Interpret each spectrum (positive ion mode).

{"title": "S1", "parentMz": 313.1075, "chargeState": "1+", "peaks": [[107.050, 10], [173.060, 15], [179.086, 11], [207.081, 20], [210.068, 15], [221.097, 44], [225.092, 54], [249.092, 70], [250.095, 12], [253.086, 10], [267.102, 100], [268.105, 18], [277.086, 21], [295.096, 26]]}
Ion C18H17O5+, likely [M+H]+ of C18H16O5; structure open. Estimated probability 0.90. tR 224 s.
Peaks:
  107.050: C7H7O+
  173.060: C11H9O2+
  179.086: C14H11+
  207.081: C15H11O+
  210.068: C14H10O2+•
  221.097: C16H13O+ (C2H4O4 lost)
  225.092: C15H13O2+ (C3H4O3 lost)
  249.092: C17H13O2+ (CH2O2 + H2O lost)
  253.086: C16H13O3+ (C2H4O2 lost)
  267.102: C17H15O3+ (CH2O2 lost)
  277.086: C18H13O3+ (2 H2O lost)
  295.096: C18H15O4+ (H2O lost)

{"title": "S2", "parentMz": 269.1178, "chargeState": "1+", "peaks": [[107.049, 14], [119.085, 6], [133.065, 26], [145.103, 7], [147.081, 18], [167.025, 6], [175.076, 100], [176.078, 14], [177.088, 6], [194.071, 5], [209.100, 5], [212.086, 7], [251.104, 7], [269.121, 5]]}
The ion is C17H17O3+. Estimated probability 1.00. tR 261 s.
Structure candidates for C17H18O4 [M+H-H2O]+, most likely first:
  Diphenolic acid, CC(CCC(=O)O)(c1ccc(O)cc1)c1ccc(O)cc1: 30%
  other: 70%
Peaks:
  107.049: C7H7O+
  119.085: C9H11+
  133.065: C9H9O+
  145.103: C11H13+
  147.081: C10H11O+
  175.076: C11H11O2+ (C6H6O lost)
  269.121: precursor

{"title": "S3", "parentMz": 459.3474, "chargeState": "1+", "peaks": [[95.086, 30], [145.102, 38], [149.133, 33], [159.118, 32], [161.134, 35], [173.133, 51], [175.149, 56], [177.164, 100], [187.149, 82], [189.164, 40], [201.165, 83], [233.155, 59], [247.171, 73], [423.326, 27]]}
Ion C29H47O4+, likely [M+H]+ of C29H46O4; structure open. Likely class: Prenol lipids. Estimated probability 0.99. tR 392 s.
Peaks:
  95.086: C7H11+
  145.102: C11H13+
  149.133: C11H17+
  159.118: C12H15+
  161.134: C12H17+
  173.133: C13H17+
  175.149: C13H19+
  177.164: C13H21+
  187.149: C14H19+
  189.164: C14H21+
  201.165: C15H21+
  233.155: C15H21O2+
  247.171: C16H23O2+
  423.326: C29H43O2+ (2 H2O lost)

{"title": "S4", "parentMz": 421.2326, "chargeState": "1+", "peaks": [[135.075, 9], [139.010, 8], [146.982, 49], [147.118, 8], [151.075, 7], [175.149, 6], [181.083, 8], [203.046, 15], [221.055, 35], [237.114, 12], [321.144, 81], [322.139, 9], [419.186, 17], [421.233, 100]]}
Ion C18H39NaO7P+, likely [M+Na]+ of C18H39O7P; structure open. Estimated probability 0.96. tR 396 s.
Structure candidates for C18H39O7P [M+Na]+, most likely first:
  Tri(butoxyethyl)phosphate, CCCCOCCOP(=O)(OCCOCCCC)OCCOCCCC: 17%
  other: 83%
Peaks:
  146.982: C2H5NaO4P+
  147.118: C11H15+
  175.149: C13H19+
  221.055: C6H15NaO5P+
  321.144: C12H27NaO6P+
  421.233: precursor

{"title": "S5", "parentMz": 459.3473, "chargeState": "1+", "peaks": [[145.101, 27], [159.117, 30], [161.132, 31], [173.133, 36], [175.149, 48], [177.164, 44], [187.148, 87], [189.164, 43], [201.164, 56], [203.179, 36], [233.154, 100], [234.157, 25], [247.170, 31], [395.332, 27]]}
Ion C29H47O4+, likely [M+H]+ of C29H46O4; structure open. Estimated probability 0.98. tR 356 s.
Peaks:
  145.101: C11H13+
  159.117: C12H15+
  161.132: C12H17+
  173.133: C13H17+
  175.149: C13H19+
  177.164: C13H21+
  187.148: C14H19+
  189.164: C14H21+
  201.164: C15H21+
  203.179: C15H23+
  233.154: C15H21O2+
  247.170: C16H23O2+
  395.332: C28H43O+ (CH2O2 + H2O lost)

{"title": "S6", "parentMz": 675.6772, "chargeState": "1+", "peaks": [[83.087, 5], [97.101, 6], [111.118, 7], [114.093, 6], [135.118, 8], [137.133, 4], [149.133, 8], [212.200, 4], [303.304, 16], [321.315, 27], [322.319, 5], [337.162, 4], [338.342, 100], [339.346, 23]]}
The ion is C44H87N2O2+. Likely class: Fatty Acyls. Estimated probability 0.99. tR 546 s.
Peaks:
  97.101: C7H13+
  111.118: C8H15+
  114.093: C6H12NO+
  135.118: C10H15+
  137.133: C10H17+
  149.133: C11H17+
  212.200: C13H26NO+
  321.315: C22H41O+
  338.342: C22H44NO+

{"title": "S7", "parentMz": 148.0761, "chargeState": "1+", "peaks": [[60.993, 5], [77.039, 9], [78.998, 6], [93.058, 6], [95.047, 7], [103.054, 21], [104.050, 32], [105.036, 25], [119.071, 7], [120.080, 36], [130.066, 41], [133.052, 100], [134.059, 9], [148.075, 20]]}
Putatively 3-methyl-2-oxindole (C9H9NO, [M+H]+): CC1C(=O)Nc2ccccc21 Could also be Cc1c(O)[nH]c2ccccc12. tR 213 s.
Peaks:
  77.039: C6H5+ (C3H5NO lost)
  103.054: C8H7+ (CH3NO lost)
  104.050: C7H6N+ (C2H4O lost)
  120.080: C8H10N+ (CO lost)
  130.066: C9H8N+ (H2O lost)
  133.052: C8H7NO+•
  148.075: precursor

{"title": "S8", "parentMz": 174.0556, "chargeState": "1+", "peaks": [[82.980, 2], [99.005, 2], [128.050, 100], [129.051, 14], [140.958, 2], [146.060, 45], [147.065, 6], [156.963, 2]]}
The ion is C10H8NO2+. Likely class: Indoles and derivatives. Estimated probability 1.00. tR 91 s.
Structure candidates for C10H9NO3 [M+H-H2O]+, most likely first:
  (2-oxo-2,3-dihydro-1H-indol-3-yl)acetic acid, O=C(O)CC1C(O)=Nc2ccccc21: 30%
  other: 70%
Peaks:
  128.050: C9H6N+ (CH2O2 lost)
  146.060: C9H8NO+ (CO lost)

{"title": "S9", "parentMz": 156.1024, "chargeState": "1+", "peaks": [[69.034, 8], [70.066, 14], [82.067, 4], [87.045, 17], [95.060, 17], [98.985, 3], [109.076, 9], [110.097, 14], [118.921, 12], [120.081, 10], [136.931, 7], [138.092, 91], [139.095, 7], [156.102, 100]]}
Ion C8H14NO2+, likely [M+H]+ of C8H13NO2; structure open. Estimated probability 0.99. tR 17 s.
Structure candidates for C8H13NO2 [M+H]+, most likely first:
  Laburninic acid, O=C(O)C1CCN2CCCC12: 32%
  other: 68%
Peaks:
  69.034: C4H5O+ (C4H9NO lost)
  70.066: C4H8N+ (C4H6O2 lost)
  87.045: C4H7O2+ (C4H7N lost)
  110.097: C7H12N+ (CH2O2 lost)
  120.081: C8H10N+ (2 H2O lost)
  138.092: C8H12NO+ (H2O lost)
  156.102: precursor

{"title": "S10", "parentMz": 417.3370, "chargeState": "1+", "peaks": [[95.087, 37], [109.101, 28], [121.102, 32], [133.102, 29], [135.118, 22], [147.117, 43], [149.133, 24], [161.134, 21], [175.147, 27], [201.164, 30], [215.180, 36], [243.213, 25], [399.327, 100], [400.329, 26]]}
The ion is C27H45O3+. Likely class: Steroids and steroid derivatives. Estimated probability 1.00. tR 409 s.
Peaks:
  95.087: C7H11+
  109.101: C8H13+
  121.102: C9H13+
  133.102: C10H13+
  135.118: C10H15+
  147.117: C11H15+
  149.133: C11H17+
  161.134: C12H17+
  201.164: C15H21+
  215.180: C16H23+
  243.213: C18H27+
  399.327: C27H43O2+ (H2O lost)

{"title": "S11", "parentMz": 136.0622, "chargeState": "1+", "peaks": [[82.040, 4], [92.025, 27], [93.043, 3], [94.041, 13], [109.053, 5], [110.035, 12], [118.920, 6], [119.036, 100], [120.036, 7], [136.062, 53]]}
Neutral formula C5H5N5 ([M+H]+); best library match Adenine, SMILES Nc1ncnc2[nH]cnc12. Compound class: Imidazopyrimidines. tR 19 s.
Peaks:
  82.040: C3H4N3+ (C2H2N2 lost)
  92.025: C4H2N3+ (CH4N2 lost)
  94.041: C4H4N3+ (CH2N2 lost)
  119.036: C5H3N4+ (NH3 lost)
  136.062: precursor

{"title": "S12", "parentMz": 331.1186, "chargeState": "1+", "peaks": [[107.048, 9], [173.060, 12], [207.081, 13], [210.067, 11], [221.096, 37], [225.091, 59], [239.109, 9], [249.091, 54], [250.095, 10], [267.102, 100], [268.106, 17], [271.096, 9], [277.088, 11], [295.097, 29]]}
Ion C18H19O6+, likely [M+H]+ of C18H18O6; structure open. Estimated probability 1.00. tR 226 s.
Peaks:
  107.048: C7H7O+
  173.060: C11H9O2+
  207.081: C15H11O+
  210.067: C14H10O2+•
  221.096: C16H13O+
  225.091: C15H13O2+
  239.109: C16H15O2+ (C2H4O4 lost)
  249.091: C17H13O2+ (CH6O4 lost)
  267.102: C17H15O3+ (CH2O2 + H2O lost)
  271.096: C16H15O4+ (C2H4O2 lost)
  277.088: C18H13O3+ (3 H2O lost)
  295.097: C18H15O4+ (2 H2O lost)

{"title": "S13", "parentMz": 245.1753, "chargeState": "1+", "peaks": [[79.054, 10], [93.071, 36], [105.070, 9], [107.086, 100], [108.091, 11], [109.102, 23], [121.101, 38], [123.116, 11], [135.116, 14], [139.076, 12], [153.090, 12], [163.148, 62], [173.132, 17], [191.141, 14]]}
Ion C13H25O4+, likely [M+H]+ of C13H24O4; structure open. Likely class: Prenol lipids. Estimated probability 0.94. tR 207 s.
Peaks:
  79.054: C6H7+
  93.071: C7H9+
  105.070: C8H9+
  107.086: C8H11+
  109.102: C8H13+
  121.101: C9H13+
  135.116: C10H15+
  163.148: C12H19+ (CH6O4 lost)
  173.132: C13H17+ (H8O4 lost)

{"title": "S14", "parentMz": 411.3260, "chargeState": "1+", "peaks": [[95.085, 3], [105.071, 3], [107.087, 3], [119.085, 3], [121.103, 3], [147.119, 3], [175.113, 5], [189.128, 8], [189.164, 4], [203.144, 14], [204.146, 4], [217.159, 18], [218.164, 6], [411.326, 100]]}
The ion is C28H43O2+. Estimated probability 0.91. tR 440 s.
Peaks:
  95.085: C7H11+
  105.071: C8H9+
  107.087: C8H11+
  121.103: C9H13+
  175.113: C12H15O+
  189.128: C13H17O+
  189.164: C14H21+
  203.144: C14H19O+
  217.159: C15H21O+
  411.326: precursor

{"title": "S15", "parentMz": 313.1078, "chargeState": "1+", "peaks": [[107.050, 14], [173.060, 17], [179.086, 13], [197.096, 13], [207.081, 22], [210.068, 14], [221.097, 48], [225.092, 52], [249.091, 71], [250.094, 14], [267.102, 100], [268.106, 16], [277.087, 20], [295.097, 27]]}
Ion C18H17O5+, likely [M+H]+ of C18H16O5; structure open. Estimated probability 0.90. tR 225 s.
Peaks:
  107.050: C7H7O+
  173.060: C11H9O2+
  179.086: C14H11+
  197.096: C14H13O+
  207.081: C15H11O+
  210.068: C14H10O2+•
  221.097: C16H13O+ (C2H4O4 lost)
  225.092: C15H13O2+ (C3H4O3 lost)
  249.091: C17H13O2+ (CH2O2 + H2O lost)
  267.102: C17H15O3+ (CH2O2 lost)
  277.087: C18H13O3+ (2 H2O lost)
  295.097: C18H15O4+ (H2O lost)

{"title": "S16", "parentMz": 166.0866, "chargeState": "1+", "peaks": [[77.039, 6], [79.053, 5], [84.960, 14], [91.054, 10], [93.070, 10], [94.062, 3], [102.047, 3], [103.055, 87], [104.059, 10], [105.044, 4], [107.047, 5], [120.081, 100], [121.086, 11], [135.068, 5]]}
Putatively Phenylalanine (C9H11NO2, [M+H]+): NC(Cc1ccccc1)C(=O)O. Compound class: Carboxylic acids and derivatives. tR 37 s.
Peaks:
  91.054: C7H7+ benzyl/tropylium
  93.070: C7H9+ (*Cc1ccccc1)
  103.055: C8H7+ (CH5NO2 lost)
  120.081: C8H10N+ phenylalanine immonium

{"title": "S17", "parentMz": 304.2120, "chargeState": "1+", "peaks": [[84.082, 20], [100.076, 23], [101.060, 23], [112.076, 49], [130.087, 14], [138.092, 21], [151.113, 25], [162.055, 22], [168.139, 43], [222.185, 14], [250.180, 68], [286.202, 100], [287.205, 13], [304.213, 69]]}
Ion C15H30NO5+, likely [M+H]+ of C15H29NO5; structure open. Likely class: Fatty Acyls. Estimated probability 0.99. tR 185 s.
Structure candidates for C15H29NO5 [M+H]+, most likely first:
  O=C(O)CCCCCCCC(O)CNCCCCC(=O)O (in silico): 11%
  other: 89%
Peaks:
  84.082: C5H10N+
  100.076: C5H10NO+
  101.060: C5H9O2+
  112.076: C6H10NO+
  130.087: C6H12NO2+
  138.092: C8H12NO+
  151.113: C10H15O+
  168.139: C10H18NO+
  222.185: C14H24NO+ (CH6O4 lost)
  250.180: C15H24NO2+ (3 H2O lost)
  286.202: C15H28NO4+ (H2O lost)
  304.213: precursor

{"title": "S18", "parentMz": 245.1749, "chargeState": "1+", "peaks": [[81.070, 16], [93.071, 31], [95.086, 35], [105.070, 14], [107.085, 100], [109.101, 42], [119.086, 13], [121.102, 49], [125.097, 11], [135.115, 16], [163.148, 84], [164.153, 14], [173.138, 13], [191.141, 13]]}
Ion C13H25O4+, likely [M+H]+ of C13H24O4; structure open. Estimated probability 0.93. tR 196 s.
Peaks:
  81.070: C6H9+
  93.071: C7H9+
  95.086: C7H11+
  105.070: C8H9+
  107.085: C8H11+
  109.101: C8H13+
  119.086: C9H11+
  121.102: C9H13+
  125.097: C8H13O+
  163.148: C12H19+ (CH6O4 lost)

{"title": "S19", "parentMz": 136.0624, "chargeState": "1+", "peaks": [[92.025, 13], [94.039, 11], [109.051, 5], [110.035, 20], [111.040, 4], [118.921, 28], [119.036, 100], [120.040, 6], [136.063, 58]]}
The ion is C5H6N5+. Likely class: Imidazopyrimidines. Estimated probability 1.00. tR 18 s.
Peaks:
  92.025: C4H2N3+ (CH4N2 lost)
  94.039: C4H4N3+ (CH2N2 lost)
  109.051: C4H5N4+ (HCN lost)
  119.036: C5H3N4+ (NH3 lost)
  136.063: precursor

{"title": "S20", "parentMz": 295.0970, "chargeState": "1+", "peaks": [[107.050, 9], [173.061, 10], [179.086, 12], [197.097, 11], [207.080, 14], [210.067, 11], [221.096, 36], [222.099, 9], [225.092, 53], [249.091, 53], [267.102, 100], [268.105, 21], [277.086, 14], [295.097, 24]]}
The ion is C18H15O4+. Estimated probability 1.00. tR 226 s.
Peaks:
  107.050: C7H7O+
  173.061: C11H9O2+
  179.086: C14H11+
  197.097: C14H13O+ (C4H2O3 lost)
  207.080: C15H11O+ (C3H4O3 lost)
  210.067: C14H10O2+•
  221.096: C16H13O+ (C2H2O3 lost)
  225.092: C15H13O2+ (C3H2O2 lost)
  249.091: C17H13O2+ (CH2O2 lost)
  267.102: C17H15O3+ (CO lost)
  277.086: C18H13O3+ (H2O lost)
  295.097: precursor

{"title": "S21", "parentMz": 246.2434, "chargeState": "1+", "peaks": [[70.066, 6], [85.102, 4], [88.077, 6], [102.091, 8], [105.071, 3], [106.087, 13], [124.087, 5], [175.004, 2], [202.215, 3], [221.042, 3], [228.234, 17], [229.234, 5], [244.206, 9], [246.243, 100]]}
The ion is C14H32NO2+. Estimated probability 1.00. tR 271 s.
Peaks:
  85.102: C6H13+
  228.234: C14H30NO+ (H2O lost)
  246.243: precursor

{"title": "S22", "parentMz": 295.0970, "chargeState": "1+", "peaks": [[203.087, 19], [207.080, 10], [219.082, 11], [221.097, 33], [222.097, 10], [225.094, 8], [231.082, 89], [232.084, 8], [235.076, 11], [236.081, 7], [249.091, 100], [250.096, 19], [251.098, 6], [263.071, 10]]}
The ion is C18H15O4+. Estimated probability 1.00. tR 219 s.
Peaks:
  203.087: C16H11+ (C2H4O4 lost)
  207.080: C15H11O+ (C3H4O3 lost)
  219.082: C16H11O+ (C2H4O3 lost)
  221.097: C16H13O+ (C2H2O3 lost)
  231.082: C17H11O+ (CH2O2 + H2O lost)
  235.076: C16H11O2+ (C2H4O2 lost)
  249.091: C17H13O2+ (CH2O2 lost)
  263.071: C17H11O3+ (CH4O lost)

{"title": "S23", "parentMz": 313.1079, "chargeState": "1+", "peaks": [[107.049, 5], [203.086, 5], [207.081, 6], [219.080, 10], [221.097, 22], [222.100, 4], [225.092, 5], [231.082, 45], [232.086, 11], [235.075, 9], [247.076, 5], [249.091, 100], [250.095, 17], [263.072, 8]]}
Ion C18H17O5+, likely [M+H]+ of C18H16O5; structure open. Estimated probability 0.96. tR 221 s.
Peaks:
  107.049: C7H7O+
  203.086: C16H11+
  207.081: C15H11O+
  219.080: C16H11O+ (C2H6O4 lost)
  221.097: C16H13O+ (C2H4O4 lost)
  225.092: C15H13O2+ (C3H4O3 lost)
  231.082: C17H11O+ (CH6O4 lost)
  235.075: C16H11O2+ (C2H6O3 lost)
  247.076: C17H11O2+ (CH6O3 lost)
  249.091: C17H13O2+ (CH2O2 + H2O lost)
  263.072: C17H11O3+ (CH6O2 lost)

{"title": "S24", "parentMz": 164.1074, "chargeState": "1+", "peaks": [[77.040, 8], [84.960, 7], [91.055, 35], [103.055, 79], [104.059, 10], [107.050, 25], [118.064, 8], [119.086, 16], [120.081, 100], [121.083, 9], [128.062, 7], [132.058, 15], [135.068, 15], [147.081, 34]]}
Ion C10H14NO+, likely [M+H]+ of C10H13NO; structure open. Estimated probability 0.85. tR 34 s.
Peaks:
  77.040: C6H5+ (C4H9NO lost)
  91.055: C7H7+ (C3H7NO lost)
  103.055: C8H7+ (C2H7NO lost)
  107.050: C7H7O+ (C3H7N lost)
  119.086: C9H11+ (CH3NO lost)
  120.081: C8H10N+ (C2H4O lost)
  132.058: C9H8O+•
  135.068: C8H9NO+•
  147.081: C10H11O+ (NH3 lost)

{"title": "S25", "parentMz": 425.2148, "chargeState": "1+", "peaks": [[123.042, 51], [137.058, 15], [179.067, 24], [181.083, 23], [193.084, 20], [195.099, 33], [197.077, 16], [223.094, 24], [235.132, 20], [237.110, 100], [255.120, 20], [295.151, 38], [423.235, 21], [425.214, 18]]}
Ion C20H34NaO8+, likely [M+Na]+ of C20H34O8; structure open. Estimated probability 0.91. tR 636 s.
Peaks:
  137.058: C6H10NaO2+
  179.067: C8H12NaO3+
  181.083: C8H14NaO3+
  193.084: C9H14NaO3+
  195.099: C9H16NaO3+
  223.094: C10H16NaO4+
  235.132: C12H20NaO3+
  237.110: C11H18NaO4+
  255.120: C11H20NaO5+
  295.151: C14H24NaO5+
  425.214: precursor

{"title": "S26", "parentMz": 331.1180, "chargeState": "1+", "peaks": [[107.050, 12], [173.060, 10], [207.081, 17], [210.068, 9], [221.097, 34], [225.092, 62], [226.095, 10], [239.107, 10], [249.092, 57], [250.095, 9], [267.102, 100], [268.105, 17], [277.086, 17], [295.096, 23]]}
Ion C18H19O6+, likely [M+H]+ of C18H18O6; structure open. Estimated probability 1.00. tR 224 s.
Peaks:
  107.050: C7H7O+
  173.060: C11H9O2+
  207.081: C15H11O+
  221.097: C16H13O+
  225.092: C15H13O2+
  239.107: C16H15O2+ (C2H4O4 lost)
  249.092: C17H13O2+ (CH6O4 lost)
  267.102: C17H15O3+ (CH2O2 + H2O lost)
  277.086: C18H13O3+ (3 H2O lost)
  295.096: C18H15O4+ (2 H2O lost)

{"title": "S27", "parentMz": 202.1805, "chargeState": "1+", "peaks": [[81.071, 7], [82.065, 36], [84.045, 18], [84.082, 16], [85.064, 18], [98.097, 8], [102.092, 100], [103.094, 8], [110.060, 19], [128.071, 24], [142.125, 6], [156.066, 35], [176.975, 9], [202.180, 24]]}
The ion is C11H24NO2+. Estimated probability 0.99. tR 22 s.
Peaks:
  81.071: C6H9+
  82.065: C5H8N+
  84.045: C4H6NO+
  84.082: C5H10N+
  85.064: C5H9O+
  98.097: C6H12N+
  102.092: C5H12NO+
  202.180: precursor

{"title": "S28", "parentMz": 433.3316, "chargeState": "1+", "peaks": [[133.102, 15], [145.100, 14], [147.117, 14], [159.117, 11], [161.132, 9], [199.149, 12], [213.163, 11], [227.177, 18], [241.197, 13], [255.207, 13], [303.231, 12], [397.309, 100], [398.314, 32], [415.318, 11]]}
trihydroxycholestanoic acid, C27H46O5, [M+H-H2O]+, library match (level 2). SMILES CC(CCCC(C)C1CCC2C3C(O)CC4CC(O)CCC4(C)C3CC(O)C12C)C(=O)O. Class: Lipids and lipid-like molecules > Steroids and steroid derivatives. tR 391 s.
Peaks:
  133.102: C10H13+
  147.117: C11H15+
  159.117: C12H15+
  161.132: C12H17+
  199.149: C15H19+
  241.197: C18H25+
  303.231: C20H31O2+
  397.309: C27H41O2+ (2 H2O lost)

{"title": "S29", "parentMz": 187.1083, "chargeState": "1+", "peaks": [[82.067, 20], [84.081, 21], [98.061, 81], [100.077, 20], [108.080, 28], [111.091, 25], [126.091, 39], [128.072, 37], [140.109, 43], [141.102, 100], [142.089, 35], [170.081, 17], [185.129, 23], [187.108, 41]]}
The ion is C8H15N2O3+. Estimated probability 0.98. tR 18 s.
Peaks:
  84.081: C5H10N+
  98.061: C5H8NO+ (C3H7NO2 lost)
  100.077: C5H10NO+ (C3H5NO2 lost)
  108.080: C7H10N+ (CH5NO3 lost)
  111.091: C6H11N2+ (C2H4O3 lost)
  126.091: C7H12NO+ (CH3NO2 lost)
  128.072: C6H10NO2+ (C2H5NO lost)
  141.102: C7H13N2O+ (CH2O2 lost)
  170.081: C8H12NO3+ (NH3 lost)
  187.108: precursor

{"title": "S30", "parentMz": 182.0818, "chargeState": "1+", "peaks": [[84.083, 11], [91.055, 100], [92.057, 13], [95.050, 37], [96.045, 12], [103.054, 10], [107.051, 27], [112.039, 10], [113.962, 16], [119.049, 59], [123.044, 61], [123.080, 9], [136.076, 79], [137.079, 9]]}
C9H11NO3, [M+H]+: Tyrosine or an isomer (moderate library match). NC(Cc1ccc(O)cc1)C(=O)O. (Organic acids and derivatives / Carboxylic acids and derivatives). tR 23 s.
Peaks:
  91.055: C7H7+ (C2H5NO3 lost)
  95.050: C6H7O+ (C3H5NO2 lost)
  119.049: C8H7O+ (CH5NO2 lost)
  136.076: C8H10NO+ (CH2O2 lost)

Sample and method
Sample origin: Ceratotherium simum simum
Instrument: maXis
Study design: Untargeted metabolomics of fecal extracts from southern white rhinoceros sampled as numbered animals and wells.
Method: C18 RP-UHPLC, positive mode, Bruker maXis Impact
Extract: methanol
Material: feces
Title: SD Zoo - TheWilds - Maxis
